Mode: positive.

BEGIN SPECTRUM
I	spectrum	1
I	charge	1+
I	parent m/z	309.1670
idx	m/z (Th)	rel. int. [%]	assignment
1	309.1674	100	C15H26NaO5+ (precursor)
2	123.0804	14
3	202.0777	12
4	59.0492	9	C3H7O+
5	231.1379	8	C15H19O2+ (H7NaO3 lost)
6	249.1484	7	C15H21O3+ (H5NaO2 lost)
7	189.0910	7	C12H13O2+
8	277.1433	7
9	107.0854	7	C8H11+
10	249.1121	7
11	291.1590	7
12	121.1011	7
13	137.0960	6	C9H13O+
14	263.1642	6
15	231.1015	6
16	217.0859	6
17	189.1274	6	C13H17O+
18	133.1011	6	C10H13+
END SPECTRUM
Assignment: Ion formula C15H26NaO5+; adduct and structure open. This ion alone may not settle the call. Estimated probability 0.95. It comes off at 7.7 min.

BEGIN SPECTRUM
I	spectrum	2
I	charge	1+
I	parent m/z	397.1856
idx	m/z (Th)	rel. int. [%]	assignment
1	202.0777	100
2	397.1837	73	C20H29O8+ (precursor)
3	319.1541	42	C18H23O5+ (C2H6O3 lost)
4	245.1173	36	C15H17O3+
5	109.0648	35	C7H9O+
6	301.1437	35	C18H21O4+ (C2H8O4 lost)
7	305.1384	34	C17H21O5+ (C3H8O3 lost)
8	291.1228	33	C16H19O5+
9	287.1279	32	C17H19O4+
10	273.1484	32	C17H21O3+
11	217.0859	31	C13H13O3+
12	379.1752	31	C20H27O7+ (H2O lost)
13	259.0965	30
14	259.1327	30	C16H19O3+
15	347.1487	30	C19H23O6+ (CH6O2 lost)
16	273.1122	29
17	337.1282	28	C17H21O7+ (C3H8O lost)
18	123.0804	27
END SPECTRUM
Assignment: Ion C20H29O8+, likely [M+H]+ of C20H28O8; structure open. Estimated probability 0.87. It comes off at 6.8 min.

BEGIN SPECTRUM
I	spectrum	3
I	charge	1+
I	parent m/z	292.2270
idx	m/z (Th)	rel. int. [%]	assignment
1	292.2271	100	C18H30NO2+ (precursor)
2	91.0542	41	C7H7+
3	200.1645	28	C11H22NO2+ (C7H8 lost)
4	58.0652	11	C3H8N+
5	202.0777	6
6	260.1281	5
7	260.0917	5
8	269.0499	3
9	130.9818	3
10	232.1334	3
11	233.1172	2
12	232.0968	2
13	275.1278	2
14	215.1065	2
15	247.1328	2
16	173.0961	2
17	145.1011	1
18	95.0855	1
END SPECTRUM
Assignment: Ion C18H30NO2+, likely [M]+ of C18H30NO2; structure open. Estimated probability 0.91. It comes off at 5.7 min.
Candidates for C18H30NO2 [M]+, with the chance of each: C[N+](C)(CCCCCCCCC(=O)O)Cc1ccccc1 (in silico) (0.16); something else (0.84)

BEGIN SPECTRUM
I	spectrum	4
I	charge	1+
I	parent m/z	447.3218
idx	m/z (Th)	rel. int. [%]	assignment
1	447.3217	100	C26H43N2O4+ (precursor)
2	202.0777	34
3	429.3112	25	C26H41N2O3+ (H2O lost)
4	184.1331	14	C10H18NO2+
5	429.1905	11
6	109.0647	10	C7H9O+
7	97.0648	9	C6H9O+
8	107.0855	9	C8H11+
9	401.1963	9
10	387.1799	8
11	123.0804	8
12	355.1539	8
13	83.0491	8	C5H7O+
14	119.0855	8	C9H11+
15	369.1692	8
16	210.1488	7	C12H20NO2+
17	133.1011	7	C10H13+
18	161.0962	7	C11H13O+
END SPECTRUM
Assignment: Best ion formula, uncertain: C26H43N2O4+. Estimated probability 0.73. It comes off at 6.9 min.

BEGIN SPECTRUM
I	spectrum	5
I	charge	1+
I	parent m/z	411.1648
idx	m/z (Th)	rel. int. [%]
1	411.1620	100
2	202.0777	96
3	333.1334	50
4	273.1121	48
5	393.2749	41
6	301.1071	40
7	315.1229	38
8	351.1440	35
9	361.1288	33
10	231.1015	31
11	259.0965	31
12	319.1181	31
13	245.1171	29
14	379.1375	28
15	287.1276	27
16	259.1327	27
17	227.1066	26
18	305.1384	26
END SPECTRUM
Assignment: Unknown. It comes off at 5.8 min.

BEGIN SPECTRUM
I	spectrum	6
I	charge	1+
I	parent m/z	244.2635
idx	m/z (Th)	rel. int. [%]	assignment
1	244.2634	100	C15H34NO+ (precursor)
2	62.0601	26	C2H8NO+
3	57.0699	20	C4H9+
4	71.0855	17	C5H11+
5	85.1012	10	C6H13+
6	226.1801	9
7	202.0777	7
8	209.1536	6
9	83.0855	3	C6H11+
10	163.1480	3
11	180.1747	3
12	81.0699	3	C6H9+
13	121.1011	3
14	97.1011	2	C7H13+
15	181.1587	2
16	107.0855	2
17	69.0699	2	C5H9+
18	95.0854	2	C7H11+
END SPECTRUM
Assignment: Ion C15H34NO+, likely [M+H]+ of C15H33NO; structure open. Estimated probability 0.92. It comes off at 8.0 min.
Candidates for C15H33NO [M+H]+, with the chance of each: 2-(tridecan-2-ylamino)ethanol, CCCCCCCCCCCC(C)NCCO (0.15); something else (0.85)

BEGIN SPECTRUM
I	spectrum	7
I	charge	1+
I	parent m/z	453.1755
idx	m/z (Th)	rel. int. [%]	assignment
1	453.1733	100	C22H29O10+ (precursor)
2	202.0777	44
3	357.1333	11	C20H21O6+ (C2H8O4 lost)
4	297.1122	9
5	375.1432	9	C20H23O7+ (C2H6O3 lost)
6	269.1173	8	C17H17O3+
7	315.1228	8	C18H19O5+
8	389.1593	8	C21H25O7+ (CH2O2 + H2O lost)
9	403.1381	8	C21H23O8+ (CH6O2 lost)
10	417.1537	7	C22H25O8+ (2 H2O lost)
11	329.1387	7	C19H21O5+
12	311.1282	7	C19H19O4+
13	343.1180	7	C19H19O6+
14	375.1075	6	C19H19O8+ (C3H10O2 lost)
15	255.1015	6	C16H15O3+
16	109.0648	6	C7H9O+
17	213.0910	6	C14H13O2+
18	95.0491	6	C6H7O+
END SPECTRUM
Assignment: Ion formula C22H29O10+; adduct and structure open. Estimated probability 0.93. It comes off at 5.4 min.

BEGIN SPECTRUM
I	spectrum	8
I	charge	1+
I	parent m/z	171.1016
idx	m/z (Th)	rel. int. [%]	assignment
1	83.0855	100	C6H11+ (C3H4O3 lost)
2	55.0542	34	C4H7+
3	111.0804	33	C7H11O+ (C2H4O2 lost)
4	69.0699	31	C5H9+
5	93.0698	11	C7H9+ (C2H6O3 lost)
6	89.0709	6
7	125.0960	6	C8H13O+ (CH2O2 lost)
8	139.0753	6	C8H11O2+ (CH4O lost)
9	55.0179	6	C3H3O+
10	97.0648	5	C6H9O+ (C3H6O2 lost)
11	57.0699	5
12	95.0855	5	C7H11+ (C2H4O3 lost)
13	156.0933	4
14	97.1011	4	C7H13+ (C2H2O3 lost)
15	157.0859	4	C8H13O3+ (CH2 lost)
16	143.0855	4
17	111.1168	4
18	72.0444	4
END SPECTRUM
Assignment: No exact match. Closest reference: Suberic acid, O=C(O)CCCCCCC(=O)O ([M+H-H2O]+ 157.0859), shifted by +14.0157 (+CH2). 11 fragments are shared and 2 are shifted. Ion formula C9H15O3+. Likely change: one more CH2 (methylated form or homolog). The formula is firmer than the structure. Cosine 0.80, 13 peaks. It comes off at 7.9 min.

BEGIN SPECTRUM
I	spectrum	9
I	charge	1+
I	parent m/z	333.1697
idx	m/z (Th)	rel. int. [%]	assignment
1	333.1694	100	C19H25O5+ (precursor)
2	315.1592	27	C19H23O4+ (H2O lost)
3	202.0777	26
4	273.1485	25	C17H21O3+ (C2H4O2 lost)
5	287.1642	23	C18H23O3+ (CH2O2 lost)
6	273.1122	22	C16H17O4+ (C3H8O lost)
7	255.1379	20	C17H19O2+ (C2H6O3 lost)
8	213.1273	17	C15H17O+
9	217.0859	16	C13H13O3+
10	227.1066	16	C15H15O2+
11	301.1435	15	C18H21O4+ (CH4O lost)
12	269.1536	15	C18H21O2+ (CH2O2 + H2O lost)
13	171.1168	14	C13H15+
14	255.1017	14	C16H15O3+ (C3H10O2 lost)
15	259.1329	14	C16H19O3+ (C3H6O2 lost)
16	245.1172	13	C15H17O3+ (C4H8O2 lost)
17	241.1223	13	C16H17O2+ (C3H8O3 lost)
18	185.1324	13	C14H17+
END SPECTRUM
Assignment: Ion formula C19H25O5+; adduct and structure open. Estimated probability 0.99. It comes off at 6.9 min.

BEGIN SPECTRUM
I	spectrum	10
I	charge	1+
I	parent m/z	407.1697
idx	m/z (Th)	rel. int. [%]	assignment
1	407.1683	100	C21H27O8+ (precursor)
2	202.0777	54
3	389.1584	34	C21H25O7+ (H2O lost)
4	329.1384	27	C19H21O5+ (C2H6O3 lost)
5	343.1541	26	C20H23O5+ (CH2O2 + H2O lost)
6	371.1486	24	C21H23O6+ (2 H2O lost)
7	283.1329	24	C18H19O3+
8	315.1233	24	C18H19O5+ (C3H8O3 lost)
9	301.1433	23	C18H21O4+
10	389.1231	23
11	301.1073	22	C17H17O5+
12	361.1647	22	C20H25O6+ (CH2O2 lost)
13	311.1281	22	C19H19O4+ (C2H8O4 lost)
14	255.1379	21	C17H19O2+
15	361.1281	21	C19H21O7+ (C2H6O lost)
16	269.1172	20	C17H17O3+
17	347.1490	20	C19H23O6+ (C2H4O2 lost)
18	287.1280	19	C17H19O4+
END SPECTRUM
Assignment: Ion C21H27O8+, likely [M+H]+ of C21H26O8; structure open. Estimated probability 0.89. It comes off at 5.1 min.

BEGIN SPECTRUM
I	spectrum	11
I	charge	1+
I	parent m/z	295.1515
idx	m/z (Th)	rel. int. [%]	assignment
1	295.1516	100	C14H24NaO5+ (precursor)
2	95.0491	14	C6H7O+
3	202.0777	10
4	263.1642	6
5	123.0804	5
6	277.1797	5
7	137.0597	4	C8H9O2+
8	235.1327	4	C14H19O3+ (H5NaO2 lost)
9	111.0440	4	C6H7O2+
10	109.1011	3	C8H13+
11	97.0647	3	C6H9O+
12	121.1011	3
13	221.1536	3	C14H21O2+ (H3NaO3 lost)
14	95.0855	3	C7H11+
15	135.1168	3	C10H15+
16	245.1533	2
17	175.1117	2	C12H15O+
18	107.0855	2	C8H11+
END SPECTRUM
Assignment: Ion C14H24NaO5+, likely [M+Na]+ of C14H24O5; structure open. This ion alone may not settle the call. Estimated probability 0.92. It comes off at 8.2 min.

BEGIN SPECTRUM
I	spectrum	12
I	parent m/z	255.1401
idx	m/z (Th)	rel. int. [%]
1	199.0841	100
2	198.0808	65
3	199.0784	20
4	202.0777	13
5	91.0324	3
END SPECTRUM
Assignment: No annotation. It comes off at 7.3 min.

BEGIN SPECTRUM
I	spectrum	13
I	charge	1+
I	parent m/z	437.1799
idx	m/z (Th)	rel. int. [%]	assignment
1	437.1782	100	C22H29O9+ (precursor)
2	202.0777	73
3	313.1434	31	C19H21O4+
4	359.1489	31	C20H23O6+ (C2H6O3 lost)
5	419.1688	30	C22H27O8+ (H2O lost)
6	373.1646	29	C21H25O6+ (CH2O2 + H2O lost)
7	341.1385	27	C20H21O5+ (C2H8O4 lost)
8	387.1432	24	C21H23O7+ (CH6O2 lost)
9	345.1329	24	C19H21O6+ (C3H8O3 lost)
10	419.1328	22
11	401.1590	22	C22H25O7+ (2 H2O lost)
12	331.1176	21	C18H19O6+
13	405.1168	20
14	271.1328	20	C17H19O3+
15	299.1279	20	C18H19O4+
16	285.1120	20	C17H17O4+
17	281.1171	19
18	359.1130	19	C19H19O7+ (C3H10O2 lost)
END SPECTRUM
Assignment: Ion formula C22H29O9+; adduct and structure open. Estimated probability 0.99. It comes off at 5.4 min.

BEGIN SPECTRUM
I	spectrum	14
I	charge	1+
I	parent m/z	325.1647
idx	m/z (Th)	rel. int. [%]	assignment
1	325.1633	100	C17H25O6+ (precursor)
2	265.1435	74	C15H21O4+ (C2H4O2 lost)
3	233.1172	73	C14H17O3+ (C3H8O3 lost)
4	247.1329	68	C15H19O3+ (C2H6O3 lost)
5	123.0804	63
6	205.1223	56	C13H17O2+
7	202.0777	55
8	293.1384	53	C16H21O5+ (CH4O lost)
9	187.1117	43	C13H15O+
10	109.0647	42	C7H9O+
11	121.1012	39
12	275.1278	36	C16H19O4+ (CH6O2 lost)
13	97.0648	36	C6H9O+
14	205.0859	35	C12H13O3+
15	219.1381	34	C14H19O2+
16	177.0911	34	C11H13O2+
17	83.0491	33	C5H7O+
18	163.1117	33	C11H15O+
END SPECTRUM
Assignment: Ion C17H25O6+, likely [M+H]+ of C17H24O6; structure open. Estimated probability 0.83. It comes off at 7.4 min.

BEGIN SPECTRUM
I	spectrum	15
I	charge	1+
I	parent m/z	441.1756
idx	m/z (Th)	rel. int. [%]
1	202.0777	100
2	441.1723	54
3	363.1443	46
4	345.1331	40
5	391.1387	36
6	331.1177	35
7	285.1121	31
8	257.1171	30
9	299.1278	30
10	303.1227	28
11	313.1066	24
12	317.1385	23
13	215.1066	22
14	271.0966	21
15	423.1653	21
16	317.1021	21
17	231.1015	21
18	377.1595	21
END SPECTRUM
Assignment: Not annotated. It comes off at 5.5 min.

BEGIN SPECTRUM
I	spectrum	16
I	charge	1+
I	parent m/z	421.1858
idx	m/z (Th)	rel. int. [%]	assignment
1	421.1833	100	C22H29O8+ (precursor)
2	202.0777	89
3	403.1743	43	C22H27O7+ (H2O lost)
4	269.1171	32	C17H17O3+
5	343.1178	32	C19H19O6+ (C3H10O2 lost)
6	343.1540	31	C20H23O5+ (C2H6O3 lost)
7	325.1436	26	C20H21O4+ (C2H8O4 lost)
8	297.1486	25	C19H21O3+
9	329.1386	23	C19H21O5+ (C3H8O3 lost)
10	385.1646	23	C22H25O6+ (2 H2O lost)
11	357.1696	23	C21H25O5+ (CH2O2 + H2O lost)
12	283.1328	22	C18H19O3+
13	361.1277	22	C19H21O7+ (C3H8O lost)
14	283.0965	21
15	315.1591	21	C19H23O4+
16	329.1131	21
17	297.1121	21
18	311.1277	21	C19H19O4+
END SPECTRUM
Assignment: Ion C22H29O8+, likely [M+H]+ of C22H28O8; structure open. Estimated probability 0.87. It comes off at 5.7 min.

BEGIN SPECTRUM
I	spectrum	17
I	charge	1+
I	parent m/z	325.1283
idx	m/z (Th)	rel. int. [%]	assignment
1	325.1269	100	C16H21O7+ (precursor)
2	247.0964	66	C14H15O4+ (C2H6O3 lost)
3	219.1015	64	C13H15O3+
4	265.1071	55	C14H17O5+ (C2H4O2 lost)
5	279.1227	51	C15H19O5+ (CH2O2 lost)
6	202.0777	51
7	307.1177	47	C16H19O6+ (H2O lost)
8	205.0859	45	C12H13O3+
9	233.1172	39	C14H17O3+ (C2H4O4 lost)
10	177.0910	39	C11H13O2+
11	201.0909	39	C13H13O2+
12	191.1066	38	C12H15O2+
13	307.1540	38
14	233.0807	37	C13H13O4+ (C3H8O3 lost)
15	261.1122	36	C15H17O4+ (CH2O2 + H2O lost)
16	229.0859	36	C14H13O3+ (C2H8O4 lost)
17	293.1020	35	C15H17O6+ (CH4O lost)
18	187.0753	33	C12H11O2+
END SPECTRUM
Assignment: Ion C16H21O7+, likely [M+H]+ of C16H20O7; structure open. Estimated probability 0.85. It comes off at 5.0 min.

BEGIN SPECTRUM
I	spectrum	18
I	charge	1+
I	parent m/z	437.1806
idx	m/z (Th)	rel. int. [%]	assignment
1	437.1788	100	C22H29O9+ (precursor)
2	202.0777	46
3	359.1492	26	C20H23O6+ (C2H6O3 lost)
4	419.1696	21	C22H27O8+ (H2O lost)
5	387.1433	18	C21H23O7+ (CH6O2 lost)
6	377.1592	17	C20H25O7+ (C2H4O2 lost)
7	313.1437	17	C19H21O4+
8	345.1334	15	C19H21O6+ (C3H8O3 lost)
9	299.1277	15	C18H19O4+
10	317.1385	15	C18H21O5+
11	327.1228	15	C19H19O5+
12	341.1385	15	C20H21O5+ (C2H8O4 lost)
13	331.1543	14	C19H23O5+
14	405.1534	14	C21H25O8+ (CH4O lost)
15	281.1174	14
16	285.1120	13	C17H17O4+
17	373.1649	13	C21H25O6+ (CH2O2 + H2O lost)
18	253.1224	12	C17H17O2+
END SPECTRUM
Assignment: Ion formula C22H29O9+; adduct and structure open. Estimated probability 0.99. It comes off at 6.1 min.

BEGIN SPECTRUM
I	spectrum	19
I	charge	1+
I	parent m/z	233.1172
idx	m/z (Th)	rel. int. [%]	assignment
1	233.1173	100	C14H17O3+ (precursor)
2	173.0961	57	C12H13O+ (C2H4O2 lost)
3	202.0777	43
4	145.1012	39	C11H13+ (C3H4O3 lost)
5	159.1169	34	C12H15+ (C2H2O3 lost)
6	215.1067	32	C14H15O2+ (H2O lost)
7	187.1118	28	C13H15O+ (CH2O2 lost)
8	173.1325	28
9	191.1067	25	C12H15O2+ (C2H2O lost)
10	205.1223	22	C13H17O2+ (CO lost)
11	187.1482	22
12	215.1431	21
13	159.0805	21	C11H11O+ (C3H6O2 lost)
14	131.0855	21	C10H11+
15	175.1117	20	C12H15O+ (C2H2O2 lost)
16	173.0598	17	C11H9O2+ (C3H8O lost)
17	119.0855	17	C9H11+
18	149.0597	17	C9H9O2+ (C5H8O lost)
END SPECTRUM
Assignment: Ion formula C14H17O3+; adduct and structure open. Estimated probability 1.00. It comes off at 7.6 min.

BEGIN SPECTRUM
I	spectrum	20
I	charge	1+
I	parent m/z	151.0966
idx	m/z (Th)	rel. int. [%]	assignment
1	89.0597	100	C4H9O2+ (C2H6O2 lost)
2	45.0335	88	C2H5O+
3	109.1011	23
4	95.0855	23
5	42.0338	17
6	123.0804	16
7	81.0699	15
8	109.0647	13
9	123.1168	10
10	59.0492	8	C3H7O+ (C3H8O3 lost)
11	107.0855	7
12	43.0178	7	C2H3O+
13	105.0698	7
14	93.0698	7
15	151.0965	7	C6H15O4+ (precursor)
16	130.0862	5
17	133.0648	4
18	67.0542	4	C5H7+ (CH8O4 lost)
END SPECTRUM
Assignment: Ion C6H15O4+, likely [M+H]+ of C6H14O4; structure open. Estimated probability 0.96. It comes off at 8.9 min.
Candidates for C6H14O4 [M+H]+, with the chance of each: Triethylene glycol, OCCOCCOCCO (0.15); something else (0.85)

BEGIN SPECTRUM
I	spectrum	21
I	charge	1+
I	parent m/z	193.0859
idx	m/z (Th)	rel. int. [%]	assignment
1	193.0859	100	C11H13O3+ (precursor)
2	165.0910	56	C10H13O2+ (CO lost)
3	135.0804	38	C9H11O+ (C2H2O2 lost)
4	147.0804	27	C10H11O+ (CH2O2 lost)
5	109.0647	21	C7H9O+ (C4H4O2 lost)
6	175.1117	21
7	119.0855	19	C9H11+ (C2H2O3 lost)
8	175.0754	17	C11H11O2+ (H2O lost)
9	147.1168	14
10	105.0698	14	C8H9+ (C3H4O3 lost)
11	133.0648	13	C9H9O+ (C2H4O2 lost)
12	133.1012	12
13	85.0648	11	C5H9O+
14	151.1117	10
15	95.0491	10	C6H7O+ (C5H6O2 lost)
16	107.0854	10	C8H11+ (C3H2O3 lost)
17	151.0754	10	C9H11O2+ (C2H2O lost)
18	123.0804	9
END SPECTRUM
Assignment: Ion formula C11H13O3+; adduct and structure open. Estimated probability 1.00. It comes off at 4.9 min.

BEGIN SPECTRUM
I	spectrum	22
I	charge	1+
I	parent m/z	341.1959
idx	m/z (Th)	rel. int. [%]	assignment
1	57.0699	100	C4H9+
2	109.1011	80	C8H13+
3	97.0648	79	C6H9O+
4	123.0804	70
5	165.0910	66	C10H13O2+
6	202.0777	65
7	113.0596	64	C6H9O2+
8	137.0961	64	C9H13O+
9	95.0855	61	C7H11+
10	291.1591	59	C17H23O4+ (CH6O2 lost)
11	121.1011	56
12	207.1016	53	C12H15O3+
13	211.1328	47	C12H19O3+
14	107.0855	45	C8H11+
15	69.0699	43	C5H9+
16	119.0855	42	C9H11+
17	287.2006	40
18	109.0647	39	C7H9O+
END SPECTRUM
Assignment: Ion formula C18H29O6+; adduct and structure open. Estimated probability 0.98. It comes off at 8.7 min.

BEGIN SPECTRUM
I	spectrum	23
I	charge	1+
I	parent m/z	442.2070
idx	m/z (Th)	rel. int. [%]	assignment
1	202.0777	100
2	407.1705	58	C21H27O8+ (H2O + NH3 lost)
3	407.1340	43
4	425.1805	37	C21H29O9+ (NH3 lost)
5	361.1649	32	C20H25O6+ (CH7NO3 lost)
6	389.1596	31	C21H25O7+ (2 H2O + NH3 lost)
7	379.1392	30	C19H23O8+ (C2H9NO lost)
8	393.1184	29
9	329.1384	29	C19H21O5+
10	375.1078	29
11	379.1757	28	C20H27O7+ (CH5NO2 lost)
12	425.1440	27
13	187.1327	27	C10H19O3+
14	347.1486	26	C19H23O6+ (C2H9NO3 lost)
15	375.1442	25	C20H23O7+ (CH9NO2 lost)
16	347.1125	24	C18H19O7+ (C3H13NO2 lost)
17	333.1332	24	C18H21O6+
18	389.1228	24
END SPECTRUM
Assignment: Ion C21H32NO9+, likely [M+NH4]+ of C21H28O9; structure open. Estimated probability 0.95. It comes off at 5.4 min.

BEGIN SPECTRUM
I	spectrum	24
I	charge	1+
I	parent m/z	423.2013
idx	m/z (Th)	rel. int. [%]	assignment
1	423.1999	100	C22H31O8+ (precursor)
2	202.0777	75
3	285.1121	35
4	345.1697	33	C20H25O5+ (C2H6O3 lost)
5	405.1908	31	C22H29O7+ (H2O lost)
6	391.1389	31
7	345.1337	29	C19H21O6+ (C3H10O2 lost)
8	327.1593	28	C20H23O4+ (C2H8O4 lost)
9	363.1439	28	C19H23O7+ (C3H8O lost)
10	331.1180	27
11	285.1487	27	C18H21O3+
12	243.1016	26	C15H15O3+
13	313.1437	26	C19H21O4+
14	123.0804	25
15	373.1647	25	C21H25O6+ (CH6O2 lost)
16	271.1329	25	C17H19O3+
17	317.1382	24	C18H21O5+
18	299.1640	23	C19H23O3+
END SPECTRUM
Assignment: Ion C22H31O8+, likely [M+H]+ of C22H30O8; structure open. Estimated probability 0.92. It comes off at 6.9 min.

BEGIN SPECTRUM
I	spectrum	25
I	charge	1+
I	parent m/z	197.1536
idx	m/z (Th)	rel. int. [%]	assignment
1	123.0804	100
2	137.0961	95	C9H13O+ (C3H8O lost)
3	95.0855	85	C7H11+
4	109.1011	78	C8H13+ (C4H8O2 lost)
5	119.0855	54	C9H11+ (C3H10O2 lost)
6	57.0335	48	C3H5O+
7	179.1066	46
8	81.0699	43	C6H9+
9	133.1011	42	C10H13+ (C2H8O2 lost)
10	107.0855	39	C8H11+ (C4H10O2 lost)
11	121.1011	38
12	139.0753	37	C8H11O2+ (C4H10 lost)
13	197.1535	30	C12H21O2+ (precursor)
14	151.1118	30	C10H15O+ (C2H6O lost)
15	67.0542	28	C5H7+
16	109.0647	27	C7H9O+ (C5H12O lost)
17	137.0597	27
18	123.1168	27	C9H15+ (C3H6O2 lost)
END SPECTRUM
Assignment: Ion formula C12H21O2+; adduct and structure open. Estimated probability 1.00. It comes off at 8.1 min.

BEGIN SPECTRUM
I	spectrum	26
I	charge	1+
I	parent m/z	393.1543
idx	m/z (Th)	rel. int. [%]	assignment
1	393.1527	100	C20H25O8+ (precursor)
2	202.0777	45
3	375.1435	41	C20H23O7+ (H2O lost)
4	329.1385	34	C19H21O5+ (CH2O2 + H2O lost)
5	315.1229	32	C18H19O5+ (C2H6O3 lost)
6	347.1490	26	C19H23O6+ (CH2O2 lost)
7	269.1172	24	C17H17O3+
8	357.1334	23	C20H21O6+ (2 H2O lost)
9	287.1280	22	C17H19O4+
10	301.1435	20	C18H21O4+ (C2H4O4 lost)
11	361.1401	19
12	301.1074	19	C17H17O5+ (C3H8O3 lost)
13	333.1333	19	C18H21O6+ (C2H4O2 lost)
14	227.1067	18	C15H15O2+
15	241.1222	18	C16H17O2+
16	273.1123	18	C16H17O4+
17	215.1067	17	C14H15O2+
18	297.1124	16	C18H17O4+ (C2H8O4 lost)
END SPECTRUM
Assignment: Ion C20H25O8+, likely [M+H]+ of C20H24O8; structure open. Estimated probability 0.88. It comes off at 4.9 min.

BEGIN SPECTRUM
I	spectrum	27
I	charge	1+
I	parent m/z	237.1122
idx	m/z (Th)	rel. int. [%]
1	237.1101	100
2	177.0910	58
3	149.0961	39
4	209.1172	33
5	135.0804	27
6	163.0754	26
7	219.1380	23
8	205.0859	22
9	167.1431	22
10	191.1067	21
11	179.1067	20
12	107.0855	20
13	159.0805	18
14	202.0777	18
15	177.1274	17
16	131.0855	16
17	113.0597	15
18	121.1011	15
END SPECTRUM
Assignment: Unknown. It comes off at 6.4 min.

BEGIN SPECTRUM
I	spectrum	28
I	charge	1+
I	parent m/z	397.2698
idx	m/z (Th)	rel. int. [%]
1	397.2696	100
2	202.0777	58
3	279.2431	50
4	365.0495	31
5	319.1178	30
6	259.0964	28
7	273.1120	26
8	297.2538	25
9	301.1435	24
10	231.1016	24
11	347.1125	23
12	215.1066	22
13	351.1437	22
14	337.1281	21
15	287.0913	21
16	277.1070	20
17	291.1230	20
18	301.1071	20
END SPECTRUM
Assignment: No annotation. It comes off at 5.6 min.

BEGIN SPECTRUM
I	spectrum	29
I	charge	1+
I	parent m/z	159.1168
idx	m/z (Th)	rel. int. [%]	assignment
1	159.1168	100	C12H15+ (precursor)
2	131.0855	16	C10H11+ (C2H4 lost)
3	144.0933	8	C11H12+•
4	117.0699	8	C9H9+ (C3H6 lost)
5	114.9715	6
6	55.9344	4
7	105.0699	4	C8H9+ (C4H6 lost)
8	91.0542	4	C7H7+ (C5H8 lost)
9	72.0444	4
10	128.9507	3
11	119.0855	3	C9H11+ (C3H4 lost)
12	135.9453	2
13	137.9874	2
14	99.0440	2
15	157.1012	2
16	43.0178	2
17	117.9595	2
18	129.0698	2	C10H9+ (C2H6 lost)
END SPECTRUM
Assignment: Ion formula C12H15+; adduct and structure open. Estimated probability 1.00. It comes off at 8.7 min.
Candidates for C12H16O [M+H-H2O]+, with the chance of each: 4,6-dimethyl-1,2,3,4-tetrahydronaphthalen-1-ol, Cc1ccc2c(c1)C(C)CCC2O (0.09); 1,6-dimethyl-3,4-dihydro-2H-naphthalen-1-ol, Cc1ccc2c(c1)CCCC2(C)O (0.09); 4,5-dimethyl-1,2,3,4-tetrahydronaphthalen-1-ol, Cc1cccc2c1C(C)CCC2O (0.05); 2,2,5-trimethyl-1,3-dihydroinden-1-ol, Cc1ccc2c(c1)CC(C)(C)C2O (0.03); something else (0.74)

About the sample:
Source given for the study: environmental samples
Method: laboratory 19
Material: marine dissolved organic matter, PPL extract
Extract: PPL solid-phase extraction
Data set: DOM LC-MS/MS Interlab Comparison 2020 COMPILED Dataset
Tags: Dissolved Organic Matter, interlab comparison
